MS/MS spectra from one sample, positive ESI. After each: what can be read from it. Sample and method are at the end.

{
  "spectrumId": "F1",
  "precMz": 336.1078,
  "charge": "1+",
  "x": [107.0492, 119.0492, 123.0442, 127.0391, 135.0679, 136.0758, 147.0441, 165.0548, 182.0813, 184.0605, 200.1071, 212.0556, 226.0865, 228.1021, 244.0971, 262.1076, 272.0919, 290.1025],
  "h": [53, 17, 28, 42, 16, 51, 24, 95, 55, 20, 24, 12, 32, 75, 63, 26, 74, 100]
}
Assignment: Likely formula C16H17NO7 ([M+H]+, ion C16H18NO7+). Class: Carboxylic acids and derivatives. Retention 207 s.
Peaks: 107.0492: C7H7O+; 119.0492: C8H7O+; 123.0442: C7H7O2+; 127.0391: C6H7O3+; 135.0679: C8H9NO+•; 136.0758: C8H10NO+; 147.0441: C9H7O2+ (loss of C7H11NO5); 165.0548: C9H9O3+ (loss of C7H9NO4); 182.0813: C9H12NO3+ (loss of C7H6O4); 184.0605: C8H10NO4+ (loss of C8H8O3); 200.1071: C13H14NO+ (loss of C3H4O6); 212.0556: C9H10NO5+ (loss of C7H8O2); 226.0865: C14H12NO2+ (loss of C2H6O5); 228.1021: C14H14NO2+ (loss of C2H4O5); 244.0971: C14H14NO3+ (loss of C2H4O4); 262.1076: C14H16NO4+ (loss of C2H2O3); 272.0919: C15H14NO4+ (loss of CH2O2 + H2O); 290.1025: C15H16NO5+ (loss of CH2O2)

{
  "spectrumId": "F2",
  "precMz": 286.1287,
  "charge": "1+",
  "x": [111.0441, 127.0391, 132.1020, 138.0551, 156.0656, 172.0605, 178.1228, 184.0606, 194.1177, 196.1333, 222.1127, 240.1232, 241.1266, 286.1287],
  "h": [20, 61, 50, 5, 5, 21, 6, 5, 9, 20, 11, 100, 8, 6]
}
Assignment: Ion formula C13H20NO6+; adduct and structure open. Class: Carboxylic acids and derivatives. Retention 208 s.
Peaks: 111.0441: C6H7O2+ (loss of C7H13NO4); 127.0391: C6H7O3+ (loss of C7H13NO3); 132.1020: C6H14NO2+ (loss of C7H6O4); 138.0551: C7H8NO2+ (loss of C6H12O4); 156.0656: C7H10NO3+ (loss of C6H10O3); 172.0605: C7H10NO4+ (loss of C6H10O2); 178.1228: C11H16NO+ (loss of C2H4O5); 184.0606: C8H10NO4+ (loss of C5H10O2); 194.1177: C11H16NO2+ (loss of C2H4O4); 196.1333: C11H18NO2+ (loss of C2H2O4); 222.1127: C12H16NO3+ (loss of CH2O2 + H2O); 240.1232: C12H18NO4+ (loss of CH2O2); 286.1287: precursor

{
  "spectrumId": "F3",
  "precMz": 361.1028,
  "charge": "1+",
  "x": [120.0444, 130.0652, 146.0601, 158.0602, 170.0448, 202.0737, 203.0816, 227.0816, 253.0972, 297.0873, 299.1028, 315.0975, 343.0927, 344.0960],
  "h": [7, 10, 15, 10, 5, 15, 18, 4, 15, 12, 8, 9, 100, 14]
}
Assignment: Likely formula C17H16N2O7 ([M+H]+, ion C17H17N2O7+). Retention 210 s.
Peaks: 120.0444: C7H6NO+; 130.0652: C9H8N+; 146.0601: C9H8NO+; 158.0602: C10H8NO+; 170.0448: C7H8NO4+ (loss of C10H9NO3); 202.0737: C11H10N2O2+•; 203.0816: C11H11N2O2+ (loss of C6H6O5); 227.0816: C13H11N2O2+ (loss of C4H6O5); 253.0972: C15H13N2O2+ (loss of C2H4O5); 297.0873: C16H13N2O4+ (loss of CH2O2 + H2O); 299.1028: C16H15N2O4+ (loss of CH2O3); 315.0975: C16H15N2O5+ (loss of CH2O2); 343.0927: C17H15N2O6+ (loss of H2O)

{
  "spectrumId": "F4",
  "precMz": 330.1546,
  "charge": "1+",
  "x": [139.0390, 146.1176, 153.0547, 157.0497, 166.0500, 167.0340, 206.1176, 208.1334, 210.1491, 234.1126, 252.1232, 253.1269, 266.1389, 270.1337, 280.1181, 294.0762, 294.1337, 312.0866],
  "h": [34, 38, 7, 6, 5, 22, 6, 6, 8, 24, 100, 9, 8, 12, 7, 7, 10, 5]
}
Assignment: Likely formula C15H23NO7 ([M+H]+, ion C15H24NO7+). Class: Carboxylic acids and derivatives. Retention 210 s.
Peaks: 139.0390: C7H7O3+ (loss of C8H17NO4); 146.1176: C7H16NO2+ (loss of C8H8O5); 153.0547: C8H9O3+ (loss of C7H15NO4); 157.0497: C7H9O4+ (loss of C8H15NO3); 166.0500: C8H8NO3+ (loss of C7H16O4); 167.0340: C8H7O4+ (loss of C7H17NO3); 206.1176: C12H16NO2+ (loss of C3H8O5); 208.1334: C12H18NO2+ (loss of C3H6O5); 210.1491: C12H20NO2+ (loss of C3H4O5); 234.1126: C13H16NO3+ (loss of C2H8O4); 252.1232: C13H18NO4+ (loss of C2H6O3); 266.1389: C14H20NO4+ (loss of CH2O2 + H2O); 270.1337: C13H20NO5+ (loss of C2H4O2); 280.1181: C14H18NO5+ (loss of CH6O2); 294.1337: C15H20NO5+ (loss of 2 H2O)

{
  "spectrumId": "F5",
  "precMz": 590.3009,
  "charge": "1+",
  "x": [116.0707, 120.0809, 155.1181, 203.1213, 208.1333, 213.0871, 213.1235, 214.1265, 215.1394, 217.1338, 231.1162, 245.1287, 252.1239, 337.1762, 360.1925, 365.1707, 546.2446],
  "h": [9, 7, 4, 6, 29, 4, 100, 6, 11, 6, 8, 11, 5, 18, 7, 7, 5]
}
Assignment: Likely formula C29H43N5O6S ([M+H]+, ion C29H44N5O6S+). Class: Polypeptides. Retention 212 s.
Structure candidates for C29H43N5O6S [M+H]+, most likely first: CSCCC(NC(=O)C(N)C(C)C)C(=O)NC(Cc1ccccc1)C(=O)N1CCCC1C(=O)N1CCCC1C(=O)O (in silico): 0.20; not listed: 0.80
Peaks: 116.0707: C5H10NO2+; 155.1181: C8H15N2O+; 203.1213: C9H19N2OS+; 208.1333: C12H18NO2+; 213.0871: C9H13N2O4+; 213.1235: C10H17N2O3+; 215.1394: C10H19N2O3+; 217.1338: C13H17N2O+; 245.1287: C14H17N2O2+; 337.1762: C17H25N2O5+; 365.1707: C18H25N2O6+

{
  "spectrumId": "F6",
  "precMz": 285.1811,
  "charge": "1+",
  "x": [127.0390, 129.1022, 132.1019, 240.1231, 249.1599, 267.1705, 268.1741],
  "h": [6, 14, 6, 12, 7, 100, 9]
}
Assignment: Tentative composition C14H25N2O4+. Retention 213 s.
Peaks: 127.0390: C6H7O3+ (loss of C8H18N2O); 132.1019: C6H14NO2+ (loss of C8H11NO2); 240.1231: C12H18NO4+ (loss of C2H7N); 249.1599: C14H21N2O2+ (loss of 2 H2O); 267.1705: C14H23N2O3+ (loss of H2O)

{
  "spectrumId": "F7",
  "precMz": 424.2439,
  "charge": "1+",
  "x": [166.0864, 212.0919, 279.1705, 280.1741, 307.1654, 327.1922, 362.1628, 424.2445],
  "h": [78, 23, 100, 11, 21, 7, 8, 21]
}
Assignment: Ion formula C21H34N3O6+; adduct and structure open. Retention 221 s.
Peaks: 166.0864: C9H12NO2+; 212.0919: C10H14NO4+; 279.1705: C15H23N2O3+ (loss of C6H11NO3); 307.1654: C16H23N2O4+ (loss of C5H11NO2); 327.1922: C16H27N2O5+ (loss of C5H7NO); 424.2445: precursor

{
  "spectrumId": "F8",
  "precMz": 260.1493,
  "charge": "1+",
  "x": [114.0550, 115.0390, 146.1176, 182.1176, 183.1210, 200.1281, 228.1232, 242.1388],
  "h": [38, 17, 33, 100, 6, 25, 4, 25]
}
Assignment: Likely formula C12H21NO5 ([M+H]+, ion C12H22NO5+). Class: Carboxylic acids and derivatives. Retention 221 s.
Structure candidates for C12H21NO5 [M+H]+, most likely first: CCC(C)C(NC(=O)CCCC(=O)O)C(=O)OC: 0.29; COC(=O)C(CC(C)C)NC(=O)CCCC(=O)O: 0.11; not listed: 0.60
Peaks: 114.0550: C5H8NO2+ (loss of C7H14O3); 115.0390: C5H7O3+ (loss of C7H15NO2); 146.1176: C7H16NO2+ (loss of C5H6O3); 182.1176: C10H16NO2+ (loss of C2H6O3); 200.1281: C10H18NO3+ (loss of C2H4O2); 228.1232: C11H18NO4+ (loss of CH4O); 242.1388: C12H20NO4+ (loss of H2O)

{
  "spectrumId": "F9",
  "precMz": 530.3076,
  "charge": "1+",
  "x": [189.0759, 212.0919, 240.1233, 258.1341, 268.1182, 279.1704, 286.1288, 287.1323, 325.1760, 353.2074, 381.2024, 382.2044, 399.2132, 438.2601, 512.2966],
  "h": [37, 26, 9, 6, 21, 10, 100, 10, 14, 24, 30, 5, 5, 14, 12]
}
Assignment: Likely formula C25H43N3O9 ([M+H]+, ion C25H44N3O9+). Class: Carboxylic acids and derivatives. Retention 222 s.
Peaks: 189.0759: C8H13O5+; 212.0919: C10H14NO4+; 240.1233: C12H18NO4+; 258.1341: C12H20NO5+; 268.1182: C13H18NO5+; 279.1704: C15H23N2O3+; 286.1288: C13H20NO6+; 325.1760: C16H25N2O5+; 353.2074: C18H29N2O5+ (loss of C7H15NO4); 381.2024: C19H29N2O6+ (loss of C6H15NO3); 399.2132: C19H31N2O7+ (loss of C6H13NO2); 438.2601: C22H36N3O6+ (loss of C3H8O3); 512.2966: C25H42N3O8+ (loss of H2O)

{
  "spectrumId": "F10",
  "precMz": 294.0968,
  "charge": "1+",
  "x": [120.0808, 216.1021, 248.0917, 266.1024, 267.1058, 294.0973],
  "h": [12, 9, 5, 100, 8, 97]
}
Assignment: Tentative composition C14H16NO6+. Retention 227 s.
Peaks: 216.1021: C13H14NO2+ (loss of CH2O4); 248.0917: C13H14NO4+ (loss of CH2O2); 266.1024: C13H16NO5+ (loss of CO); 294.0973: precursor

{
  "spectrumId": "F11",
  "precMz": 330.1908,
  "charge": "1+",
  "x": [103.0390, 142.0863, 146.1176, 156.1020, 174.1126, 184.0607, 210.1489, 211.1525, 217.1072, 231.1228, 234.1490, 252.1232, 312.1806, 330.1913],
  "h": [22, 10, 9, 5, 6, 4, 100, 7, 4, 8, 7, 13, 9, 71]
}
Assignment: Ion formula C16H28NO6+; adduct and structure open. Retention 228 s.
Peaks: 103.0390: C4H7O3+; 142.0863: C7H12NO2+ (loss of C9H16O4); 146.1176: C7H16NO2+ (loss of C9H12O4); 156.1020: C8H14NO2+ (loss of C8H14O4); 174.1126: C8H16NO3+ (loss of C8H12O3); 184.0607: C8H10NO4+ (loss of C8H18O2); 210.1489: C12H20NO2+ (loss of C4H8O4); 217.1072: C10H17O5+ (loss of C6H11NO); 231.1228: C11H19O5+ (loss of C5H9NO); 234.1490: C14H20NO2+ (loss of C2H8O4); 252.1232: C13H18NO4+ (loss of C3H10O2); 312.1806: C16H26NO5+ (loss of H2O); 330.1913: precursor

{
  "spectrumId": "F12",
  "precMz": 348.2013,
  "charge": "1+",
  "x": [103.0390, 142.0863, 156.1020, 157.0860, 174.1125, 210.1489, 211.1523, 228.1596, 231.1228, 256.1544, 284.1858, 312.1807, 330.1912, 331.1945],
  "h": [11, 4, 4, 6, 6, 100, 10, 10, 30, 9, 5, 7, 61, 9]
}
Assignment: Likely formula C16H29NO7 ([M+H]+, ion C16H30NO7+). Class: Carboxylic acids and derivatives. Retention 228 s.
Peaks: 103.0390: C4H7O3+; 142.0863: C7H12NO2+; 156.1020: C8H14NO2+ (loss of C8H16O5); 157.0860: C8H13O3+ (loss of C8H17NO4); 174.1125: C8H16NO3+ (loss of C8H14O4); 210.1489: C12H20NO2+ (loss of C4H10O5); 228.1596: C12H22NO3+ (loss of C4H8O4); 231.1228: C11H19O5+ (loss of C5H11NO2); 256.1544: C13H22NO4+ (loss of C3H8O3); 284.1858: C15H26NO4+ (loss of CH2O2 + H2O); 312.1807: C16H26NO5+ (loss of 2 H2O); 330.1912: C16H28NO6+ (loss of H2O)

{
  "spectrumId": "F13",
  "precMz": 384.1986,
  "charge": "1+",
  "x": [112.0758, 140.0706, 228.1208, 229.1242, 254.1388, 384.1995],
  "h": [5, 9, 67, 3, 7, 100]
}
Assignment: Likely formula C17H31NO7 ([M+Na]+, ion C17H31NNaO7+). Another ion of the same compound would help confirm this. Retention 234 s.
Peaks: 112.0758: C6H10NO+; 140.0706: C7H10NO2+; 228.1208: C9H19NNaO4+ (loss of C8H12O3); 254.1388: C13H20NO4+ (loss of C4H11NaO3); 384.1995: precursor

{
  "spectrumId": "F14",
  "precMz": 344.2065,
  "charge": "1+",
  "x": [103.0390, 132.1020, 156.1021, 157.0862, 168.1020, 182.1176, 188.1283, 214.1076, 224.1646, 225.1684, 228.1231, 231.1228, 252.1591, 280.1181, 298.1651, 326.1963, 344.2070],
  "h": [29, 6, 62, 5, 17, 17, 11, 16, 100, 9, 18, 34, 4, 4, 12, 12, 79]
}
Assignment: Ion formula C17H30NO6+; adduct and structure open. Retention 235 s.
Peaks: 103.0390: C4H7O3+; 132.1020: C6H14NO2+; 156.1021: C8H14NO2+ (loss of C9H16O4); 157.0862: C8H13O3+ (loss of C9H17NO3); 168.1020: C9H14NO2+ (loss of C8H16O4); 182.1176: C10H16NO2+ (loss of C7H14O4); 188.1283: C9H18NO3+ (loss of C8H12O3); 214.1076: C10H16NO4+ (loss of C7H14O2); 224.1646: C13H22NO2+ (loss of C4H8O4); 228.1231: C11H18NO4+ (loss of C6H12O2); 231.1228: C11H19O5+ (loss of C6H11NO); 252.1591: C14H22NO3+ (loss of C3H8O3); 298.1651: C15H24NO5+ (loss of C2H6O); 326.1963: C17H28NO5+ (loss of H2O); 344.2070: precursor

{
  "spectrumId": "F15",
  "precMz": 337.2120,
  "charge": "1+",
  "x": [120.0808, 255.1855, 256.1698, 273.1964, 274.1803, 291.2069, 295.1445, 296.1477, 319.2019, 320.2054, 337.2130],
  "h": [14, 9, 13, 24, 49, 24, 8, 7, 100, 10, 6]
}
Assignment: Ion formula C18H29N2O4+; adduct and structure open. Retention 242 s.
Peaks: 255.1855: C17H23N2+ (loss of CH6O4); 256.1698: C17H22NO+ (loss of CH7NO3); 273.1964: C17H25N2O+ (loss of CH2O2 + H2O); 274.1803: C17H24NO2+ (loss of CH5NO2); 291.2069: C17H27N2O2+ (loss of CH2O2); 319.2019: C18H27N2O3+ (loss of H2O); 337.2130: precursor

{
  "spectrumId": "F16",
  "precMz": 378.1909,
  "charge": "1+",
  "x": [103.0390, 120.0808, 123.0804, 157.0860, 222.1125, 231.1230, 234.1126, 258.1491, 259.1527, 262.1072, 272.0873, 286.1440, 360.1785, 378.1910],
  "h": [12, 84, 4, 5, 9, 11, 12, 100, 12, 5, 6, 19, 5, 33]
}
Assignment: Ion formula C20H28NO6+; adduct and structure open. Retention 252 s.
Peaks: 103.0390: C4H7O3+; 123.0804: C8H11O+; 157.0860: C8H13O3+; 222.1125: C12H16NO3+ (loss of C8H12O3); 231.1230: C11H19O5+ (loss of C9H9NO); 234.1126: C13H16NO3+ (loss of C7H12O3); 258.1491: C16H20NO2+ (loss of C4H8O4); 262.1072: C14H16NO4+ (loss of C6H12O2); 286.1440: C17H20NO3+ (loss of C3H8O3); 378.1910: precursor

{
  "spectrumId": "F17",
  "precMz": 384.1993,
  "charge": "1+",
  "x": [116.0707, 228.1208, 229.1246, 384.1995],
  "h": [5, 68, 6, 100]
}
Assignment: Likely formula C17H31NO7 ([M+Na]+, ion C17H31NNaO7+). Class: Carboxylic acids and derivatives. Another ion of the same compound would help confirm this. Retention 258 s.
Peaks: 116.0707: C5H10NO2+; 228.1208: C9H19NNaO4+ (loss of C8H12O3); 384.1995: precursor

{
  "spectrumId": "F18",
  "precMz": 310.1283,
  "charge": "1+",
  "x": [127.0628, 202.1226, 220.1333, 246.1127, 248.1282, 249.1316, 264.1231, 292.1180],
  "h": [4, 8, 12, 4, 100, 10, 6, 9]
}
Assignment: Likely formula C15H19NO6 ([M+H]+, ion C15H20NO6+). Retention 259 s.
Structure candidates for C15H19NO6 [M+H]+, most likely first: CCC(=O)C1=C(C)N(C(=O)O)C(C)=C(C(=O)CC)C1C(=O)O: 0.29; not listed: 0.71
Peaks: 202.1226: C13H16NO+ (loss of C2H4O5); 220.1333: C13H18NO2+ (loss of C2H2O4); 246.1127: C14H16NO3+ (loss of CH2O2 + H2O); 248.1282: C14H18NO3+ (loss of CH2O3); 264.1231: C14H18NO4+ (loss of CH2O2); 292.1180: C15H18NO5+ (loss of H2O)

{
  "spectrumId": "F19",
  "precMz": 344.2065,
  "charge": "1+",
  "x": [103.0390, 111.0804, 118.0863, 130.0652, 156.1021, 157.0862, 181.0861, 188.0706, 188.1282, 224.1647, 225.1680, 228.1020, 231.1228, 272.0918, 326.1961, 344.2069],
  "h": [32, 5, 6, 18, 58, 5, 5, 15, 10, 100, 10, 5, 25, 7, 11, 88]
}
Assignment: Ion formula C17H30NO6+; adduct and structure open. Retention 261 s.
Peaks: 103.0390: C4H7O3+; 111.0804: C7H11O+; 118.0863: C5H12NO2+; 130.0652: C9H8N+; 156.1021: C8H14NO2+ (loss of C9H16O4); 157.0862: C8H13O3+ (loss of C9H17NO3); 181.0861: C10H13O3+ (loss of C7H17NO3); 188.0706: C11H10NO2+ (loss of C6H20O4); 188.1282: C9H18NO3+ (loss of C8H12O3); 224.1647: C13H22NO2+ (loss of C4H8O4); 228.1020: C14H14NO2+ (loss of C3H16O4); 231.1228: C11H19O5+ (loss of C6H11NO); 326.1961: C17H28NO5+ (loss of H2O); 344.2069: precursor

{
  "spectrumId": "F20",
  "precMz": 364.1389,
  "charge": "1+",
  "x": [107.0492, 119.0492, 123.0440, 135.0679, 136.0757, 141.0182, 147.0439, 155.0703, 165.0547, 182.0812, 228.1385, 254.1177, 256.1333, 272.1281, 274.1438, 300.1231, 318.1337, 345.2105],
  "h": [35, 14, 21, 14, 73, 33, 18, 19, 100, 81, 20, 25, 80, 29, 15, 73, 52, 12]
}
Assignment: Ion formula C18H22NO7+; adduct and structure open. Class: Carboxylic acids and derivatives. Retention 263 s.
Peaks: 107.0492: C7H7O+; 119.0492: C8H7O+; 123.0440: C7H7O2+; 135.0679: C8H9NO+•; 136.0757: C8H10NO+; 141.0182: C6H5O4+; 147.0439: C9H7O2+; 155.0703: C8H11O3+; 165.0547: C9H9O3+ (loss of C9H13NO4); 182.0812: C9H12NO3+ (loss of C9H10O4); 228.1385: C15H18NO+ (loss of C3H4O6); 254.1177: C16H16NO2+ (loss of C2H6O5); 256.1333: C16H18NO2+ (loss of C2H4O5); 272.1281: C16H18NO3+ (loss of C2H4O4); 274.1438: C16H20NO3+ (loss of C2H2O4); 300.1231: C17H18NO4+ (loss of CH2O2 + H2O); 318.1337: C17H20NO5+ (loss of CH2O2)

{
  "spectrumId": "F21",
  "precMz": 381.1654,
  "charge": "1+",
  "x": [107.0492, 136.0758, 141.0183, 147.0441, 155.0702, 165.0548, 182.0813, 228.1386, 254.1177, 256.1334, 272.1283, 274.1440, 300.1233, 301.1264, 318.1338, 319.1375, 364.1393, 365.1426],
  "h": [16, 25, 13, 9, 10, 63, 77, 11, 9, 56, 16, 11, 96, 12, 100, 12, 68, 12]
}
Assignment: Ion formula C18H25N2O7+; adduct and structure open. Class: Carboxylic acids and derivatives. Retention 265 s.
Peaks: 107.0492: C7H7O+; 136.0758: C8H10NO+; 141.0183: C6H5O4+; 147.0441: C9H7O2+; 155.0702: C8H11O3+; 165.0548: C9H9O3+; 182.0813: C9H12NO3+ (loss of C9H13NO4); 228.1386: C15H18NO+ (loss of C3H7NO6); 254.1177: C16H16NO2+ (loss of C2H9NO5); 256.1334: C16H18NO2+ (loss of C2H7NO5); 272.1283: C16H18NO3+ (loss of C2H7NO4); 274.1440: C16H20NO3+ (loss of C2H5NO4); 300.1233: C17H18NO4+ (loss of CH7NO3); 318.1338: C17H20NO5+ (loss of CH5NO2); 364.1393: C18H22NO7+ (loss of NH3)

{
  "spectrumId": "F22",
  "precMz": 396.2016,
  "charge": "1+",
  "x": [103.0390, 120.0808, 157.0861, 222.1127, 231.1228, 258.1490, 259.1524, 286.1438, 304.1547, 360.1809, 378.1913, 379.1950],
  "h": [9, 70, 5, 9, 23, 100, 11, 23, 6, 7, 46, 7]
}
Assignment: Likely formula C20H29NO7 ([M+H]+, ion C20H30NO7+). Class: Carboxylic acids and derivatives. Retention 271 s.
Peaks: 103.0390: C4H7O3+; 157.0861: C8H13O3+; 222.1127: C12H16NO3+ (loss of C8H14O4); 231.1228: C11H19O5+ (loss of C9H11NO2); 258.1490: C16H20NO2+ (loss of C4H10O5); 286.1438: C17H20NO3+ (loss of C3H10O4); 304.1547: C17H22NO4+ (loss of C3H8O3); 360.1809: C20H26NO5+ (loss of 2 H2O); 378.1913: C20H28NO6+ (loss of H2O)

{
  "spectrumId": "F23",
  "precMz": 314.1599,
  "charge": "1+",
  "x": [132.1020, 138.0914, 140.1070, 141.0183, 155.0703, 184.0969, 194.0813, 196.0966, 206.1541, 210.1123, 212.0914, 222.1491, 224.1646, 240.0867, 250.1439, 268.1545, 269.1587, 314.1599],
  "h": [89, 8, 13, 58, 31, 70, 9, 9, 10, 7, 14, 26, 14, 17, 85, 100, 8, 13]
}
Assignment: Likely formula C15H23NO6 ([M+H]+, ion C15H24NO6+). Class: Carboxylic acids and derivatives. Retention 278 s.
Peaks: 132.1020: C6H14NO2+ (loss of C9H10O4); 138.0914: C8H12NO+ (loss of C7H12O5); 140.1070: C8H14NO+ (loss of C7H10O5); 141.0183: C6H5O4+ (loss of C9H19NO2); 155.0703: C8H11O3+ (loss of C7H13NO3); 184.0969: C9H14NO3+ (loss of C6H10O3); 194.0813: C10H12NO3+ (loss of C5H12O3); 196.0966: C10H14NO3+ (loss of C5H10O3); 206.1541: C13H20NO+ (loss of C2H4O5); 210.1123: C11H16NO3+ (loss of C4H8O3); 212.0914: C10H14NO4+ (loss of C5H10O2); 222.1491: C13H20NO2+ (loss of C2H4O4); 224.1646: C13H22NO2+ (loss of C2H2O4); 240.0867: C11H14NO5+ (loss of C4H10O); 250.1439: C14H20NO3+ (loss of CH2O2 + H2O); 268.1545: C14H22NO4+ (loss of CH2O2); 314.1599: precursor

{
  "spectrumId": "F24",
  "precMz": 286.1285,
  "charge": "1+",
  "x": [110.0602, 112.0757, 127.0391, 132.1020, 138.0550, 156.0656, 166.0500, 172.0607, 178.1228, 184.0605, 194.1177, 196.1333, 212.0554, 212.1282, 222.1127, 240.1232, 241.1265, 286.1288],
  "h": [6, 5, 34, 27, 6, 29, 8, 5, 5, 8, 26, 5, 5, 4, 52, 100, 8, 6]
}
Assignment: Likely formula C13H19NO6 ([M+H]+, ion C13H20NO6+). Class: Carboxylic acids and derivatives. Retention 278 s.
Peaks: 110.0602: C6H8NO+ (loss of C7H12O5); 112.0757: C6H10NO+ (loss of C7H10O5); 127.0391: C6H7O3+ (loss of C7H13NO3); 132.1020: C6H14NO2+ (loss of C7H6O4); 138.0550: C7H8NO2+ (loss of C6H12O4); 156.0656: C7H10NO3+ (loss of C6H10O3); 166.0500: C8H8NO3+ (loss of C5H12O3); 172.0607: C7H10NO4+ (loss of C6H10O2); 178.1228: C11H16NO+ (loss of C2H4O5); 184.0605: C8H10NO4+ (loss of C5H10O2); 194.1177: C11H16NO2+ (loss of C2H4O4); 196.1333: C11H18NO2+ (loss of C2H2O4); 212.0554: C9H10NO5+ (loss of C4H10O); 212.1282: C11H18NO3+ (loss of C2H2O3); 222.1127: C12H16NO3+ (loss of CH2O2 + H2O); 240.1232: C12H18NO4+ (loss of CH2O2); 286.1288: precursor

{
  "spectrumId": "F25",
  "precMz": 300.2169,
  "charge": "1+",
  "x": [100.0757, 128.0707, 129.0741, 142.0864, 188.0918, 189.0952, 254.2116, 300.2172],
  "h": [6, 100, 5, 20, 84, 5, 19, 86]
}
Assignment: Likely formula C16H29NO4 ([M+H]+, ion C16H30NO4+). Class: Carboxylic acids and derivatives. Retention 281 s.
Structure candidates for C16H29NO4 [M+H]+, most likely first: 4-(2-ethylhexoxy)-4-oxo-2-pyrrolidin-1-ylbutanoic acid, CCCCC(CC)COC(=O)CC(C(=O)O)N1CCCC1: 0.22; CCCCC(CC)COC(=O)CCN1CCCC1C(=O)O (in silico): 0.08; not listed: 0.70
Peaks: 100.0757: C5H10NO+; 128.0707: C6H10NO2+ (loss of C10H20O2); 142.0864: C7H12NO2+ (loss of C9H18O2); 188.0918: C8H14NO4+ (loss of C8H16); 254.2116: C15H28NO2+ (loss of CH2O2); 300.2172: precursor

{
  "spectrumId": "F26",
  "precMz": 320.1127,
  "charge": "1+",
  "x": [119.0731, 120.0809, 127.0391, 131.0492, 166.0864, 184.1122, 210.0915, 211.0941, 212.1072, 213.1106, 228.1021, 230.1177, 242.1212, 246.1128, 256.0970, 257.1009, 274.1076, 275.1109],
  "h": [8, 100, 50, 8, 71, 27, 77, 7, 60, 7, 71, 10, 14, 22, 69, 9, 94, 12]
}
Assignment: Likely formula C16H17NO6 ([M+H]+, ion C16H18NO6+). Class: Carboxylic acids and derivatives. Retention 282 s.
Peaks: 127.0391: C6H7O3+ (loss of C10H11NO3); 131.0492: C9H7O+ (loss of C7H11NO5); 166.0864: C9H12NO2+ (loss of C7H6O4); 184.1122: C13H14N+ (loss of C3H4O6); 210.0915: C14H12NO+ (loss of C2H6O5); 212.1072: C14H14NO+ (loss of C2H4O5); 228.1021: C14H14NO2+ (loss of C2H4O4); 230.1177: C14H16NO2+ (loss of C2H2O4); 246.1128: C14H16NO3+ (loss of C2H2O3); 256.0970: C15H14NO3+ (loss of CH2O2 + H2O); 274.1076: C15H16NO4+ (loss of CH2O2)

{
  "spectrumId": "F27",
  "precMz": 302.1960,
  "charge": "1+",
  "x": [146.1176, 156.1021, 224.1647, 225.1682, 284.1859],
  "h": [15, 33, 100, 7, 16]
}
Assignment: Likely formula C15H27NO5 ([M+H]+, ion C15H28NO5+). Retention 299 s.
Peaks: 146.1176: C7H16NO2+ (loss of C8H12O3); 156.1021: C8H14NO2+ (loss of C7H14O3); 224.1647: C13H22NO2+ (loss of C2H6O3); 284.1859: C15H26NO4+ (loss of H2O)

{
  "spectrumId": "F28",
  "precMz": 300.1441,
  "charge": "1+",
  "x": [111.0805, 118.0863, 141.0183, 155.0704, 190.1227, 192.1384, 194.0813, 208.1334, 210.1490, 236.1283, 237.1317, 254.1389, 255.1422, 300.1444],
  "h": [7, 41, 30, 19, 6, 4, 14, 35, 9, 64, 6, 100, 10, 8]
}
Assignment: Likely formula C14H21NO6 ([M+H]+, ion C14H22NO6+). Class: Carboxylic acids and derivatives. Retention 309 s.
Peaks: 111.0805: C7H11O+ (loss of C7H11NO5); 118.0863: C5H12NO2+ (loss of C9H10O4); 141.0183: C6H5O4+ (loss of C8H17NO2); 155.0704: C8H11O3+ (loss of C6H11NO3); 190.1227: C12H16NO+ (loss of C2H6O5); 192.1384: C12H18NO+ (loss of C2H4O5); 194.0813: C10H12NO3+ (loss of C4H10O3); 208.1334: C12H18NO2+ (loss of C2H4O4); 210.1490: C12H20NO2+ (loss of C2H2O4); 236.1283: C13H18NO3+ (loss of CH2O2 + H2O); 254.1389: C13H20NO4+ (loss of CH2O2); 300.1444: precursor

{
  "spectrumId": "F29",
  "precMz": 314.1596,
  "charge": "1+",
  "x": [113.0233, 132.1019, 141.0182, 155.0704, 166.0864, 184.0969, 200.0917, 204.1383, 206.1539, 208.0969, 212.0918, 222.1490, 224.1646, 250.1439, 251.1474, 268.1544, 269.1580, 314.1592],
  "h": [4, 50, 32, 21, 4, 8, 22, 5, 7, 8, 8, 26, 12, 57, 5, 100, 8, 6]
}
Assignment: Likely formula C15H23NO6 ([M+H]+, ion C15H24NO6+). Class: Carboxylic acids and derivatives. Retention 340 s.
Peaks: 113.0233: C5H5O3+; 132.1019: C6H14NO2+ (loss of C9H10O4); 141.0182: C6H5O4+ (loss of C9H19NO2); 155.0704: C8H11O3+ (loss of C7H13NO3); 166.0864: C9H12NO2+ (loss of C6H12O4); 184.0969: C9H14NO3+ (loss of C6H10O3); 200.0917: C9H14NO4+ (loss of C6H10O2); 204.1383: C13H18NO+ (loss of C2H6O5); 206.1539: C13H20NO+ (loss of C2H4O5); 208.0969: C11H14NO3+ (loss of C4H10O3); 212.0918: C10H14NO4+ (loss of C5H10O2); 222.1490: C13H20NO2+ (loss of C2H4O4); 224.1646: C13H22NO2+ (loss of C2H2O4); 250.1439: C14H20NO3+ (loss of CH2O2 + H2O); 268.1544: C14H22NO4+ (loss of CH2O2); 314.1592: precursor

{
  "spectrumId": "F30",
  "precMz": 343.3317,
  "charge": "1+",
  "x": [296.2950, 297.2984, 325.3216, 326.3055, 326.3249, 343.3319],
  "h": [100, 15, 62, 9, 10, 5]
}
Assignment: Likely formula C20H42N2O2 ([M+H]+, ion C20H43N2O2+). Retention 409 s.
Peaks: 296.2950: C19H38NO+ (loss of CH5NO); 325.3216: C20H41N2O+ (loss of H2O); 326.3055: C20H40NO2+ (loss of NH3); 343.3319: precursor

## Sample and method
Sample origin: Paenibacillus sp. OK003
Instrument: Q Exactive
Preparation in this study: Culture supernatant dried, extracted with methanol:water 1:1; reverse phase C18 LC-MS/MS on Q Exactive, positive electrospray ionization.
Strain: Paenibacillus sp. OK003
Medium: R2A
Material: culture supernatant
Method: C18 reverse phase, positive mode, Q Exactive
Extract: methanol-water (1:1)
Title: Populus trees 153 microbial isolates
